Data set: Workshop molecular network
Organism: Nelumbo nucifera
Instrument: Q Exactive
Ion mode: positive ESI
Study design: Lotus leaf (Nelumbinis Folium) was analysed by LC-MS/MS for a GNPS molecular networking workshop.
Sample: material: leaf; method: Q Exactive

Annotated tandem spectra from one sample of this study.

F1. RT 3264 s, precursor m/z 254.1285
strong (>30%): 57.0706 [C4H9+ (loss of C11H7N3O)] 71.0861 [C5H11+ (loss of C10H5N3O)] 118.0652 [C8H8N+ (loss of C7H8N2O)] 195.0915 [C13H11N2+ (loss of C2H5NO)] 197.1170 212.1178 [C13H14N3+ (loss of C2H2O)]
medium (5-30%): 69.0705 [C5H9+ (loss of C10H7N3O)] 83.0860 [C6H11+ (loss of C9H5N3O)] 85.1016 94.0655 [C6H8N+ (loss of C9H8N2O)] 97.1014 98.9845 119.0605 [C7H7N2+ (loss of C8H9NO)] 136.0758 [C8H10NO+ (loss of C7H6N2)] 141.0545 162.0654 179.1066 213.1211 254.1279 [C15H16N3O+ (precursor)]
weak (<5%): 95.0859 [C7H11+ (loss of C8H5N3O)] 119.0684 198.1200
Result: C15H16N3O+; most likely C15H15N3O as [M+H]+. No structure assigned. Likely class: Benzene and substituted derivatives. Estimated probability 0.92.
Possible structures for C15H15N3O [M+H]+ (probability): 0.14 N-(N,N'-diphenylcarbamimidoyl)acetamide, CC(=O)NC(=Nc1ccccc1)Nc1ccccc1; 0.04 CC(=O)N(C(N)=Nc1ccccc1)c1ccccc1 (in silico); 0.82 something else

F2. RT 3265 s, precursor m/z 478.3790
strong (>30%): 212.1178 [C13H14N3+]
medium (5-30%): 94.0654 [C6H8N+] 119.0604 [C7H7N2+] 195.0914 [C13H11N2+] 213.1210 284.2942 [C18H38NO+ (loss of C13H10N2)] 478.3783 [C31H48N3O+ (precursor)]
weak (<5%): 57.0706 71.0861 81.0703 95.0858 97.1015 109.1014 196.0950 385.3207
Result: C31H48N3O+; most likely C31H47N3O as [M+H]+. No structure assigned. Likely class: Benzene and substituted derivatives. Estimated probability 0.91.
Possible structures for C31H47N3O [M+H]+ (probability): 0.20 CCCCCCCCCCCCCCCCCC(=O)NC(=Nc1ccccc1)Nc1ccccc1 (in silico); 0.80 something else

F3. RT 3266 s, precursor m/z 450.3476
strong (>30%): 212.1178 [C13H14N3+]
medium (5-30%): 94.0654 [C6H8N+] 119.0604 [C7H7N2+] 195.0915 [C13H11N2+] 213.1212 256.2630 [C16H34NO+ (loss of C13H10N2)] 450.3468 [C29H44N3O+ (precursor)]
weak (<5%): 57.0706 71.0861 81.0703 85.1016 89.0601 95.0859 109.1013 196.0950 357.2891
Result: C29H44N3O+; most likely C29H43N3O as [M+H]+. No structure assigned. Estimated probability 0.93.
Possible structures for C29H43N3O [M+H]+ (probability): 0.22 CCCCCCCCCCCCCCCC(=O)NC(=Nc1ccccc1)Nc1ccccc1 (in silico); 0.78 something else

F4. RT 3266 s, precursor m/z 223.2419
strong (>30%): 55.0549 [C4H7+ (loss of C12H24)] 57.0706 [C4H9+ (loss of C12H22)] 69.0705 [C5H9+ (loss of C11H22)] 71.0861 [C5H11+ (loss of C11H20)] 83.0860 [C6H11+ (loss of C10H20)] 97.1015 [C7H13+ (loss of C9H18)] 101.9501 111.1170 [C8H15+ (loss of C8H16)] 155.9743
medium (5-30%): 84.0893 85.1016 [C6H13+ (loss of C10H18)] 98.1050 119.9604 125.1323 [C9H17+ (loss of C7H14)] 142.9762 153.9590 156.9839 159.9456 160.9867 177.9561 200.9721 221.1805
Result: The ion is C16H31+. Estimated probability 0.99.

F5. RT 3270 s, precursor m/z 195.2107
strong (>30%): 55.0549 [C4H7+ (loss of C10H20)] 57.0706 [C4H9+ (loss of C10H18)] 69.0704 [C5H9+ (loss of C9H18)] 83.0859 [C6H11+ (loss of C8H16)] 97.1014 [C7H13+ (loss of C7H14)] 113.9637
medium (5-30%): 70.0737 71.0861 [C5H11+ (loss of C9H16)] 71.9524 85.1016 [C6H13+ (loss of C8H14)] 89.0600 92.0498 98.1048 111.1169 [C8H15+ (loss of C6H12)] 112.9669 112.9783 131.9742
weak (<5%): 71.9408 81.0702 [C6H9+ (loss of C8H18)] 84.0893 95.0857 [C7H11+ (loss of C7H16)] 125.9642
Result: The ion is C14H27+. Estimated probability 0.99.

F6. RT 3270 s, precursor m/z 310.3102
strong (>30%): 57.0706 [C4H9+] 71.0861 [C5H11+] 72.0450 [C3H6NO+] 310.3098 [C20H40NO+ (precursor)]
medium (5-30%): 55.0549 [C4H7+] 69.0705 [C5H9+] 81.0703 [C6H9+] 83.0859 [C6H11+] 85.1016 [C6H13+] 95.0859 [C7H11+] 97.1015 [C7H13+] 109.1012 [C8H13+] 111.1171 [C8H15+ (loss of C12H25NO)] 114.0914 [C6H12NO+ (loss of C14H28)] 128.1070 [C7H14NO+ (loss of C13H26)] 142.1225 [C8H16NO+ (loss of C12H24)] 156.1381 [C9H18NO+ (loss of C11H22)] 170.1534 [C10H20NO+ (loss of C10H20)] 212.1179 219.1744 254.1209 308.2945
Result: The ion is C20H40NO+. Estimated probability 1.00.

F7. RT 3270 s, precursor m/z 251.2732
strong (>30%): 55.0550 [C4H7+ (loss of C14H28)] 57.0706 [C4H9+ (loss of C14H26)] 69.0705 [C5H9+ (loss of C13H26)] 71.0861 [C5H11+ (loss of C13H24)] 83.0860 [C6H11+ (loss of C12H24)] 97.1015 [C7H13+ (loss of C11H22)] 98.9845 111.1170 [C8H15+ (loss of C10H20)] 197.1169 212.1179
medium (5-30%): 70.0738 81.0703 [C6H9+ (loss of C12H26)] 84.0894 85.1016 [C6H13+ (loss of C12H22)] 94.0654 95.0858 [C7H11+ (loss of C11H24)] 98.1049 119.0605 125.1324 [C9H17+ (loss of C9H18)] 141.0544 179.1062
weak (<5%): 67.0547
Result: The ion is C18H35+. Estimated probability 0.98.

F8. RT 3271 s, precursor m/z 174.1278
strong (>30%): 174.1275 [C12H16N+ (precursor)]
medium (5-30%): 119.0856 [C9H11+ (loss of C3H5N)] 132.0808 [C9H10N+ (loss of C3H6)] 133.1011 [C10H13+ (loss of C2H3N)] 133.9301 151.9406 172.1693
weak (<5%): 55.0548 [C4H7+ (loss of C8H9N)] 69.0703 [C5H9+ (loss of C7H7N)] 91.0545 [C7H7+ (loss of C5H9N)] 98.9844 105.0703 [C8H9+ (loss of C4H7N)] 117.9699 118.0652 [C8H8N+ (loss of C4H8)] 128.1430 131.0856 [C10H11+ (loss of C2H5N)] 133.0649 145.0880 [C10H11N+•] 145.1007 [C11H13+ (loss of CH3N)] 147.1165 [C11H15+ (loss of HCN)] 159.1039 [C11H13N+•] 172.1110
Result: The ion is C12H16N+. Estimated probability 0.99.

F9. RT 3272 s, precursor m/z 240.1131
strong (>30%): 57.0706 [C4H9+ (loss of C10H5N3O)] 94.0655 [C6H8N+ (loss of C8H6N2O)] 119.0605 [C7H7N2+ (loss of C7H7NO)] 122.0600 [C7H8NO+ (loss of C7H6N2)] 195.0915 [C13H11N2+ (loss of CH3NO)] 223.0862 [C14H11N2O+ (loss of NH3)] 240.1127 [C14H14N3O+ (precursor)]
medium (5-30%): 69.0704 [C5H9+ (loss of C9H5N3O)] 71.0861 83.0859 85.1016 89.0601 95.0689 104.0498 [C7H6N+ (loss of C7H8N2O)] 120.0639 137.0707 [C7H9N2O+ (loss of C7H5N)] 147.0551 [C8H7N2O+ (loss of C6H7N)] 196.0951 200.2008 200.2372 212.1180 [C13H14N3+ (loss of CO)] 219.1737
Result: The ion is C14H14N3O+. Estimated probability 0.99.

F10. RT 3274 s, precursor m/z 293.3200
strong (>30%): 55.0550 [C4H7+] 57.0706 [C4H9+] 69.0705 [C5H9+] 71.0861 [C5H11+] 83.0860 [C6H11+] 85.1016 [C6H13+] 97.1015 [C7H13+ (loss of C14H28)] 111.1170 [C8H15+ (loss of C13H26)]
medium (5-30%): 70.0739 81.0704 [C6H9+] 84.0893 95.0858 [C7H11+ (loss of C14H30)] 98.1047 98.9845 125.1325 [C9H17+ (loss of C12H24)] 133.0649 135.0803 167.9935 219.1739
weak (<5%): 94.0656 157.0645 253.1593
Result: The ion is C21H41+. Estimated probability 0.93.

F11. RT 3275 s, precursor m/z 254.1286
strong (>30%): 57.0706 [C4H9+ (loss of C11H7N3O)] 71.0861 [C5H11+ (loss of C10H5N3O)] 118.0652 [C8H8N+ (loss of C7H8N2O)] 195.0916 [C13H11N2+ (loss of C2H5NO)] 197.1170 212.1179 [C13H14N3+ (loss of C2H2O)]
medium (5-30%): 69.0705 [C5H9+ (loss of C10H7N3O)] 83.0862 [C6H11+ (loss of C9H5N3O)] 85.1016 94.0655 [C6H8N+ (loss of C9H8N2O)] 97.1015 98.9846 119.0606 [C7H7N2+ (loss of C8H9NO)] 136.0755 [C8H10NO+ (loss of C7H6N2)] 141.0545 162.0656 [C8H8N3O+ (loss of C7H8)] 179.1062 213.1209 254.1285 [C15H16N3O+ (precursor)]
weak (<5%): 196.0946 198.1199 252.1140
Result: C15H16N3O+; most likely C15H15N3O as [M+H]+. No structure assigned. Estimated probability 0.92.
Possible structures for C15H15N3O [M+H]+ (probability): 0.14 N-(N,N'-diphenylcarbamimidoyl)acetamide, CC(=O)NC(=Nc1ccccc1)Nc1ccccc1; 0.04 CC(=O)N(C(N)=Nc1ccccc1)c1ccccc1 (in silico); 0.82 something else

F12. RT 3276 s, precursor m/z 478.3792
strong (>30%): 212.1178 [C13H14N3+]
medium (5-30%): 94.0654 [C6H8N+] 119.0604 [C7H7N2+] 195.0915 [C13H11N2+] 213.1211 284.2944 [C18H38NO+ (loss of C13H10N2)] 478.3786 [C31H48N3O+ (precursor)]
weak (<5%): 57.0706 71.0861 81.0704 83.0860 95.0859 97.1014 109.1013 196.0949 385.3208
Result: C31H48N3O+; most likely C31H47N3O as [M+H]+. No structure assigned. Estimated probability 0.91.
Possible structures for C31H47N3O [M+H]+ (probability): 0.20 CCCCCCCCCCCCCCCCCC(=O)NC(=Nc1ccccc1)Nc1ccccc1 (in silico); 0.80 something else

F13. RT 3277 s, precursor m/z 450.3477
strong (>30%): 212.1179 [C13H14N3+]
medium (5-30%): 94.0655 [C6H8N+] 119.0604 [C7H7N2+] 195.0915 [C13H11N2+] 213.1211 256.2628 [C16H34NO+ (loss of C13H10N2)] 450.3472 [C29H44N3O+ (precursor)]
weak (<5%): 57.0706 71.0861 81.0704 83.0860 85.1015 89.0601 95.0858 109.1014 196.0950 357.2897 [C23H37N2O+ (loss of C6H7N)]
Result: C29H44N3O+; most likely C29H43N3O as [M+H]+. No structure assigned. Estimated probability 0.93.
Possible structures for C29H43N3O [M+H]+ (probability): 0.22 CCCCCCCCCCCCCCCC(=O)NC(=Nc1ccccc1)Nc1ccccc1 (in silico); 0.78 something else

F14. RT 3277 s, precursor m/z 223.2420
strong (>30%): 55.0550 [C4H7+ (loss of C12H24)] 57.0706 [C4H9+ (loss of C12H22)] 69.0705 [C5H9+ (loss of C11H22)] 71.0861 [C5H11+ (loss of C11H20)] 83.0860 [C6H11+ (loss of C10H20)] 97.1015 [C7H13+ (loss of C9H18)] 101.9502 111.1170 [C8H15+ (loss of C8H16)]
medium (5-30%): 81.0704 [C6H9+ (loss of C10H22)] 85.1016 [C6H13+ (loss of C10H18)] 98.1049 119.9604 142.9763 149.0232 153.9588 155.9744 156.9836 159.9458 160.9868 177.9562 200.9721 221.1806
Result: The ion is C16H31+. Estimated probability 0.99.

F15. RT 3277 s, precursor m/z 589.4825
strong (>30%): 57.0706 [C4H9+] 67.0548 [C5H7+] 71.0861 [C5H11+] 81.0704 [C6H9+] 83.0860 [C6H11+] 85.1016 [C6H13+] 93.0702 [C7H9+] 95.0859 [C7H11+] 105.0702 [C8H9+] 109.1014 [C8H13+] 119.0856 [C9H11+] 121.1012 [C9H13+] 133.1012 [C10H13+] 135.1168 [C10H15+] 145.1011 [C11H13+] 147.1167 [C11H15+] 159.1167 [C12H15+] 161.1323 [C12H17+] 241.1947 [C18H25+] 259.2052 [C18H27O+] 313.2730
medium (5-30%): 175.1481 [C13H19+]
Result: C37H65O5+; most likely C37H64O5 as [M+H]+. No structure assigned. Estimated probability 0.91.

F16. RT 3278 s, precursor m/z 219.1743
strong (>30%): 219.1740 [C15H23O+ (precursor)]
medium (5-30%): 203.1428 [C14H19O+ (loss of CH4)]
weak (<5%): 121.1012 [C9H13+ (loss of C6H10O)] 135.9264 161.1322 [C12H17+ (loss of C3H6O)] 204.1461 205.1584 [C14H21O+ (loss of CH2)]
Result: The ion is C15H23O+. Possibly formed in the source. Estimated probability 1.00.

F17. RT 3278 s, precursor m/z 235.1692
strong (>30%): 235.1688 [C15H23O2+ (precursor)]
medium (5-30%): 57.0706 [C4H9+ (loss of C11H14O2)] 69.0705 [C5H9+ (loss of C10H14O2)] 83.0860 [C6H11+ (loss of C9H12O2)] 97.1015 [C7H13+ (loss of C8H10O2)] 111.1170 [C8H15+ (loss of C7H8O2)] 179.1064 [C11H15O2+ (loss of C4H8)]
weak (<5%): 55.0550 [C4H7+ (loss of C11H16O2)] 67.0547 71.0861 [C5H11+ (loss of C10H12O2)] 81.0702 [C6H9+ (loss of C9H14O2)] 85.1015 [C6H13+ (loss of C9H10O2)] 95.0860 [C7H11+ (loss of C8H12O2)] 104.0716 109.1015 [C8H13+ (loss of C7H10O2)] 123.0439 125.1323 [C9H17+ (loss of C6H6O2)] 172.9771 180.1101 195.0909 213.0113 233.1534
Result: C15H23O2+; most likely C15H22O2 as [M+H]+. No structure assigned. Estimated probability 1.00.
Possible structures for C15H22O2 [M+H]+ (probability): 0.44 3,5-Ditert-butyl-4-hydroxybenzaldehyde, CC(C)(C)c1cc(C=O)cc(C(C)(C)C)c1O; 0.34 3,5-Di-tert-butylsalicylaldehyde, CC(C)(C)c1cc(C=O)c(O)c(C(C)(C)C)c1; 0.22 something else

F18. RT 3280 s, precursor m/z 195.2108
strong (>30%): 55.0550 [C4H7+ (loss of C10H20)] 57.0706 [C4H9+ (loss of C10H18)] 69.0705 [C5H9+ (loss of C9H18)] 83.0860 [C6H11+ (loss of C8H16)] 97.1015 [C7H13+ (loss of C7H14)]
medium (5-30%): 70.0738 71.0861 [C5H11+ (loss of C9H16)] 71.9525 81.0703 [C6H9+ (loss of C8H18)] 84.0892 85.1016 [C6H13+ (loss of C8H14)] 89.0601 92.0499 95.0860 [C7H11+ (loss of C7H16)] 98.1049 111.1170 [C8H15+ (loss of C6H12)] 112.9670 112.9787 113.9638 131.9740
weak (<5%): 71.9409 141.0546
Result: The ion is C14H27+. Estimated probability 0.99.

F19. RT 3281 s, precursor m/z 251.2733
strong (>30%): 55.0550 [C4H7+ (loss of C14H28)] 57.0706 [C4H9+ (loss of C14H26)] 69.0705 [C5H9+ (loss of C13H26)] 71.0861 [C5H11+ (loss of C13H24)] 83.0860 [C6H11+ (loss of C12H24)] 97.1015 [C7H13+ (loss of C11H22)] 98.9845 111.1170 [C8H15+ (loss of C10H20)] 212.1179
medium (5-30%): 81.0704 [C6H9+ (loss of C12H26)] 84.0893 85.1016 [C6H13+ (loss of C12H22)] 95.0857 [C7H11+ (loss of C11H24)] 98.1049 125.1324 [C9H17+ (loss of C9H18)] 141.0546 197.1171
weak (<5%): 70.0737 94.0655 109.1013 [C8H13+ (loss of C10H22)] 119.0603 179.1063
Result: The ion is C18H35+. Estimated probability 0.98.

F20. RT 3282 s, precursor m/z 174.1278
strong (>30%): 174.1274 [C12H16N+ (precursor)]
medium (5-30%): 119.0856 [C9H11+ (loss of C3H5N)] 132.0806 [C9H10N+ (loss of C3H6)] 133.1011 [C10H13+ (loss of C2H3N)] 133.9302 151.9407 172.1109 172.1695
weak (<5%): 55.0548 [C4H7+ (loss of C8H9N)] 57.0704 [C4H9+ (loss of C8H7N)] 81.0702 [C6H9+ (loss of C6H7N)] 88.0218 98.9845 105.0698 [C8H9+ (loss of C4H7N)] 118.0652 [C8H8N+ (loss of C4H8)] 128.1433 131.0852 [C10H11+ (loss of C2H5N)] 133.0652 145.1008 [C11H13+ (loss of CH3N)] 147.1165 [C11H15+ (loss of HCN)] 159.1034 [C11H13N+•] 172.2059
Result: The ion is C12H16N+. Estimated probability 0.99.
